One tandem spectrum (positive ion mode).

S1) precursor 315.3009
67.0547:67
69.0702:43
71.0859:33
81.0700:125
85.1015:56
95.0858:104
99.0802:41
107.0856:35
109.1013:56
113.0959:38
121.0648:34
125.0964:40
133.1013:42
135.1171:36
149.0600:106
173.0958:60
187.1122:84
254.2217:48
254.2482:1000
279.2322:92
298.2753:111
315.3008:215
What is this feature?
Ion C18H39N2O2+, likely [M+H]+ of C18H38N2O2; structure open. Estimated probability 0.97. tR 4.7 min.
Structure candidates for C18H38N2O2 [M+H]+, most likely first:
  N-[2-(2-hydroxyethylamino)ethyl]tetradecanamide, CCCCCCCCCCCCCC(=O)NCCNCCO (0.12)
  none of these (0.88)

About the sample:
Species: Homo sapiens
MS platform: Q Exactive
Sample metadata: material: skin swab
Data set: Pharm vs Control Skin study
Tags: Skin, Metabolomics, Drugs
